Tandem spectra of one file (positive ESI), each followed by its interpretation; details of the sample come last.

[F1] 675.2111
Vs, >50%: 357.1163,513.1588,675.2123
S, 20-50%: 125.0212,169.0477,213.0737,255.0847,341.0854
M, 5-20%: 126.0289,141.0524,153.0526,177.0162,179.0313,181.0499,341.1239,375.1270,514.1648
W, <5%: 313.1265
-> Fragment formulas: 513.1588 C21H30NaO13+, 357.1163 C14H22NaO9+, 341.0854 C13H18NaO9+. Likely formula C27H40O18 ([M+Na]+, ion C27H40NaO18+). Estimated probability 0.99. Elutes at 177 s.

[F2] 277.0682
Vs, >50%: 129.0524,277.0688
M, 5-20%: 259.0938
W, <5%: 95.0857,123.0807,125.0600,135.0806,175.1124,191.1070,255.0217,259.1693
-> Main product ions: 129.0524 C4H10NaO3+, 125.0600 C7H9O2+. Likely formula C12H14O6 ([M+Na]+, ion C12H14NaO6+). Class: Benzene and substituted derivatives. Estimated probability 0.98. Elutes at 164 s.

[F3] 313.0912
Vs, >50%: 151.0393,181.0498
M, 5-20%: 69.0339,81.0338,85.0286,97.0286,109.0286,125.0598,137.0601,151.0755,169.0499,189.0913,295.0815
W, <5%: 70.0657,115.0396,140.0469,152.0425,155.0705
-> Ion formula C14H17O8+; adduct and structure open. Estimated probability 0.98. Elutes at 180 s.

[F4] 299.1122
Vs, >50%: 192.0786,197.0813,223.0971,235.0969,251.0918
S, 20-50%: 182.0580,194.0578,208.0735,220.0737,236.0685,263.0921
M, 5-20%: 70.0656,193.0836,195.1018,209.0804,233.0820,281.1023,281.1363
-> Main product ions: 263.0921 C14H15O5+, 251.0918 C13H15O5+, 235.0969 C13H15O4+, 223.0971 C12H15O4+, 197.0813 C10H13O4+, 195.1018 C11H15O3+. Level 4: C14H18O7 | [M+H]+. Elutes at 129 s.

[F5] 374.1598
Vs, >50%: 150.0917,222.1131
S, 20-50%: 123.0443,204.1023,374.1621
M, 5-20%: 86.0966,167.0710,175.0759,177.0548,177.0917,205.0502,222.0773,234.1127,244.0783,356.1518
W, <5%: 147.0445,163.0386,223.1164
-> Likely formula C20H23NO6 ([M+H]+, ion C20H24NO6+). Estimated probability 0.92. Elutes at 149 s.

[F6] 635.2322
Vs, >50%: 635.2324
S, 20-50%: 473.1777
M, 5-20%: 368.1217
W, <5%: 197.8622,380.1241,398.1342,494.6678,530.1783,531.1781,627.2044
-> Unknown. Elutes at 160 s.

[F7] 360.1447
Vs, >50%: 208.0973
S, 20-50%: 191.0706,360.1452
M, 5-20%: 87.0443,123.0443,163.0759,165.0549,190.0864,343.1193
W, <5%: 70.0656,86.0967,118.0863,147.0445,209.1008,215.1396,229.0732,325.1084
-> Fragments: 208.0973 C11H14NO3+, 191.0706 C11H11O3+, 190.0864 C11H12NO2+, 165.0549 C9H9O3+, 123.0443 C7H7O2+, 87.0443 C4H7O2+. Ion formula C19H22NO6+; adduct and structure open. Class: Flavonoids. Estimated probability 0.99. Elutes at 133 s.

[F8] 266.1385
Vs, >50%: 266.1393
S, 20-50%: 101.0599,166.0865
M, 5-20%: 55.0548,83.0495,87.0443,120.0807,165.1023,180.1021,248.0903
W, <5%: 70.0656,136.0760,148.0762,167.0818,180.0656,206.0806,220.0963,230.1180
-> Main product ions: 166.0865 C9H12NO2+, 101.0599 C5H9O2+. Ion formula C14H20NO4+; adduct and structure open. Estimated probability 0.99. Elutes at 31 s.

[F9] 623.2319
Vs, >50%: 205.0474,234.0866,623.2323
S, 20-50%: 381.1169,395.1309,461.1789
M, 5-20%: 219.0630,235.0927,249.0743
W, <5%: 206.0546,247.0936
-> Assigned ions: 461.1789 C22H30NaO9+, 395.1309 C17H24NaO9+, 205.0474 C9H10NaO4+. Likely formula C28H40O14 ([M+Na]+, ion C28H40NaO14+). Class: Lignan glycosides. Estimated probability 0.96. Elutes at 171 s.
Possible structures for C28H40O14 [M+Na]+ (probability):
  COc1cc(CCCO)cc(OC)c1OC(CO)C(O)c1cc(OC)c(OC2OC(CO)C(O)C(O)C2O)c(OC)c1 (in silico), p=0.16
  other, p=0.84

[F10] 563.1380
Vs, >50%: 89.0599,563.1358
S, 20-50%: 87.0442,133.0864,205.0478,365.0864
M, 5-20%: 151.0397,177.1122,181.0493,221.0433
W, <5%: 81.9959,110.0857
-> Assigned ions: 205.0478 C9H10NaO4+, 133.0864 C6H13O3+, 89.0599 C4H9O2+, 87.0442 C4H7O2+. Likely formula C24H28O14 ([M+Na]+, ion C24H28NaO14+). Class: Tannins. Estimated probability 0.99. Elutes at 170 s.
Possible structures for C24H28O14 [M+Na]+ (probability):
  COc1cc(C(=O)OCC2OC(Oc3c(OC)cc(C(=O)O)cc3OC)C(O)C(O)C2O)cc(OC)c1O, p=0.43
  COc1cc(C(=O)OCC2OC(OC(=O)c3cc(OC)c(O)c(OC)c3)C(O)C(O)C2O)cc(OC)c1O, p=0.28
  other, p=0.29

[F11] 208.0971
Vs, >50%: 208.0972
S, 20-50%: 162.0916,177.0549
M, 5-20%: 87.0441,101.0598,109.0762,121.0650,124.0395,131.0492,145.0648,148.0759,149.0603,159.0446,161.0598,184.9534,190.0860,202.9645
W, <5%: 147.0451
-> Assigned ions: 177.0549 C10H9O3+, 162.0916 C10H12NO+, 149.0603 C9H9O2+, 124.0395 C6H6NO2+. Ion formula C11H14NO3+; adduct and structure open. Estimated probability 1.00. Elutes at 24 s.

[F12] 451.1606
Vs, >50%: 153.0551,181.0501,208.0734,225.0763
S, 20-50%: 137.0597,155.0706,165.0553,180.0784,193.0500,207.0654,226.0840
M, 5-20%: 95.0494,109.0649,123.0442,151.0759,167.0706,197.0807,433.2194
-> Fragments: 225.0763 C11H13O5+, 181.0501 C9H9O4+. Ion formula C22H27O10+; adduct and structure open. Class: Organooxygen compounds. Estimated probability 0.99. Elutes at 196 s.

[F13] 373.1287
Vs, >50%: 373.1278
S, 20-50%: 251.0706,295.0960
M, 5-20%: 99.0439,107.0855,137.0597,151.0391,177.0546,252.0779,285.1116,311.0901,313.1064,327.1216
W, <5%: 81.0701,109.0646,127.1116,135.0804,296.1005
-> Main product ions: 295.0960 C18H15O4+, 285.1116 C17H17O4+, 251.0706 C16H11O3+, 177.0546 C10H9O3+, 151.0391 C8H7O3+, 137.0597 C8H9O2+. Best ion formula, uncertain: C20H21O7+. Estimated probability 0.66. Elutes at 222 s.

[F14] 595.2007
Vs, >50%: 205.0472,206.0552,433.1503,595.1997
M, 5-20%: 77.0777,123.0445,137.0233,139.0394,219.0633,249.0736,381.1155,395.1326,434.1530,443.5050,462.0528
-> Peaks explained: 433.1503 C22H25O9+, 381.1155 C16H22NaO9+, 249.0736 C11H14NaO5+, 219.0633 C10H12NaO4+, 205.0472 C9H10NaO4+, 123.0445 C7H7O2+. Likely formula C26H36O14 ([M+Na]+, ion C26H36NaO14+). Class: Lignan glycosides. Estimated probability 0.97. Elutes at 145 s.
Possible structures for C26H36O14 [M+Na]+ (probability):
  COc1cc(CO)cc(OC)c1OC(CO)C(O)c1cc(OC)c(OC2OC(CO)C(O)C(O)C2O)c(OC)c1 (in silico), p=0.20
  other, p=0.80

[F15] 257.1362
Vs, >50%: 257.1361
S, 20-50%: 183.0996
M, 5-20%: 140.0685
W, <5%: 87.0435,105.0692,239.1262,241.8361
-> Peaks explained: 239.1262 C11H20NaO4+, 183.0996 C8H16NaO3+, 105.0692 C8H9+, 87.0435 C4H7O2+. Likely formula C11H22O5 ([M+Na]+, ion C11H22NaO5+). Estimated probability 0.98. Elutes at 100 s.

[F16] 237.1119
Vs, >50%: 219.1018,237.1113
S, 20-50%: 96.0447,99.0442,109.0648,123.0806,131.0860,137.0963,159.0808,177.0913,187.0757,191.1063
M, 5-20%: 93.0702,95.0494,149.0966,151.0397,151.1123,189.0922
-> Assigned ions: 219.1018 C13H15O3+, 159.0808 C11H11O+, 123.0806 C8H11O+. Likely formula C13H16O4 ([M+H]+, ion C13H17O4+). Estimated probability 0.71. Elutes at 169 s.

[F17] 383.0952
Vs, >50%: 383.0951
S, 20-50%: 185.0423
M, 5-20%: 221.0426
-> Main product ions: 221.0426 C9H10NaO5+, 185.0423 C6H10NaO5+. Likely formula C15H20O10 ([M+Na]+, ion C15H20NaO10+). Estimated probability 0.99. Elutes at 43 s.
Possible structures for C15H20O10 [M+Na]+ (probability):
  Glucosyringic acid, COc1cc(C(=O)O)cc(OC)c1OC1OC(CO)C(O)C(O)C1O, p=0.14
  Benzoic acid + 1O, 2MeO, O-Hex, COc1cc(C(=O)OC2OC(CO)C(O)C(O)C2O)cc(OC)c1O, p=0.08
  COc1cc(C(=O)OC2OC(CO)C(O)C(O)C2O)cc(O)c1OC, p=0.03
  other, p=0.75

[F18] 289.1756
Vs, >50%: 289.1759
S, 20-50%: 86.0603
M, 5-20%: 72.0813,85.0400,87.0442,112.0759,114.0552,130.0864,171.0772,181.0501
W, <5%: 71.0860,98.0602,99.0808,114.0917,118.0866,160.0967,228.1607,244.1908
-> Peaks explained: 112.0759 C6H10NO+, 86.0603 C4H8NO+. Ion formula C13H25N2O5+; adduct and structure open. Class: Carboxylic acids and derivatives. Estimated probability 0.93. Elutes at 167 s.

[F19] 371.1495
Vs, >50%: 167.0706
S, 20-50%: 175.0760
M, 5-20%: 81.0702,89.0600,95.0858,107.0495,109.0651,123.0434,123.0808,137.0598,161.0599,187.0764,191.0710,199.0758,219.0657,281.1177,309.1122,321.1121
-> Main product ions: 191.0710 C11H11O3+, 175.0760 C11H11O2+, 167.0706 C9H11O3+. Best ion formula, uncertain: C21H23O6+. Estimated probability 0.81. Elutes at 212 s.

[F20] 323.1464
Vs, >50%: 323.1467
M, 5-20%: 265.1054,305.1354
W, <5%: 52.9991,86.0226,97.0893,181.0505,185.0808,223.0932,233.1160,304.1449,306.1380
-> Assigned ions: 305.1354 C15H22NaO5+, 265.1054 C12H18NaO5+. Likely formula C15H24O6 ([M+Na]+, ion C15H24NaO6+). Estimated probability 0.90. Elutes at 120 s.

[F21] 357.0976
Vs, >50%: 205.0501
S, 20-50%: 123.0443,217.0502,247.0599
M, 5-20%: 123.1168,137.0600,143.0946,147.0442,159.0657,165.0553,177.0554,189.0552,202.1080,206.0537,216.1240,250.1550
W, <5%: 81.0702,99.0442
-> Peaks explained: 247.0599 C13H11O5+, 217.0502 C12H9O4+, 205.0501 C11H9O4+, 147.0442 C9H7O2+, 137.0600 C8H9O2+, 123.0443 C7H7O2+. Likely formula C19H16O7 ([M+H]+, ion C19H17O7+). Class: Flavonoids. Estimated probability 0.95. Elutes at 201 s.

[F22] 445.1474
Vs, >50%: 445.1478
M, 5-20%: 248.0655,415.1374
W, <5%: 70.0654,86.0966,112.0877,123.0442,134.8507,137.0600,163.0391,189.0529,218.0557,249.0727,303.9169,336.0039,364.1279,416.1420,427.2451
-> Fragment formulas: 415.1374 C20H24NaO8+, 249.0727 C11H14NaO5+, 163.0391 C9H7O3+, 123.0442 C7H7O2+. Likely formula C21H26O9 ([M+Na]+, ion C21H26NaO9+). Estimated probability 0.94. Elutes at 173 s.
Possible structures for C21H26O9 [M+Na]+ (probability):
  COc1cc(C(O)C(CO)Oc2c(OC)cc(C(=O)CCO)cc2OC)ccc1O, p=0.31
  other, p=0.69

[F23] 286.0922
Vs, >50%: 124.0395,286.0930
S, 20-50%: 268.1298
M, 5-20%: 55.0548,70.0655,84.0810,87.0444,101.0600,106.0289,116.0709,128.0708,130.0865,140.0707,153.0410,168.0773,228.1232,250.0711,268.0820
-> Ion formula C12H16NO7+; adduct and structure open. Estimated probability 1.00. Elutes at 25 s.

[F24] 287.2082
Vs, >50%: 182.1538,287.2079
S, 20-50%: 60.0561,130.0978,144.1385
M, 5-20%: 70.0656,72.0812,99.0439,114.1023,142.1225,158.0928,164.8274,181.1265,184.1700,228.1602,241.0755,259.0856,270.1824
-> Peaks explained: 228.1602 C12H22NO3+, 184.1700 C11H22NO+, 182.1538 C11H20NO+, 144.1385 C8H18NO+, 130.0978 C5H12N3O+, 70.0656 C4H8N+. Likely formula C13H26N4O3 ([M+H]+, ion C13H27N4O3+). Class: Carboxylic acids and derivatives. Estimated probability 0.94. Elutes at 82 s.

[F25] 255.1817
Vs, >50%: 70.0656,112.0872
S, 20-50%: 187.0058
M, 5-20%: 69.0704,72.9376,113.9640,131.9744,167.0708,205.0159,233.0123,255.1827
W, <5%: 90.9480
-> Ion formula C12H23N4O2+; adduct and structure open. This ion alone may not settle the call. Estimated probability 0.93. Elutes at 122 s.

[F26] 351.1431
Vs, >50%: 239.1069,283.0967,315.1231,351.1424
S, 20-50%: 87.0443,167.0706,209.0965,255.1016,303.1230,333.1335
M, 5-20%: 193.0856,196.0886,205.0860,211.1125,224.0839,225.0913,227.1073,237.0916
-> Main product ions: 315.1231 C18H19O5+, 283.0967 C17H15O4+, 239.1069 C16H15O2+. Formula C18H22O7 ([M+H]+), rings plus double bonds: 8. No structure assigned. Elutes at 140 s.

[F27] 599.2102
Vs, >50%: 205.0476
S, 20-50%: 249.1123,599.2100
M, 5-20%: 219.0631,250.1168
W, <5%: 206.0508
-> Assigned ions: 249.1123 C14H17O4+, 219.0631 C10H12NaO4+, 205.0476 C9H10NaO4+. Likely formula C29H36O12 ([M+Na]+, ion C29H36NaO12+). Estimated probability 0.99. Elutes at 176 s.

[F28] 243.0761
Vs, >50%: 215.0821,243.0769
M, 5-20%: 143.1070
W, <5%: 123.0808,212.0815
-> Likely formula C13H10N2O3 ([M+H]+, ion C13H11N2O3+). Estimated probability 0.96. Elutes at 111 s.

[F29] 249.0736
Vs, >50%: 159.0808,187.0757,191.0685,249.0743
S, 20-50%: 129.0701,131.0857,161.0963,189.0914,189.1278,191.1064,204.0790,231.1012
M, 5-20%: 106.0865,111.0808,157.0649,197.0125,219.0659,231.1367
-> Ion formula C11H14NaO5+; adduct and structure open. This ion alone may not settle the call. Estimated probability 0.96. Elutes at 141 s.

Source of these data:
Species: Homo sapiens
Mass spectrometer: Q Exactive
This injection: extract: 90% ethanol; swab type: S2; method: C18 RP-UHPLC Q Exactive positive; material: feces
Title: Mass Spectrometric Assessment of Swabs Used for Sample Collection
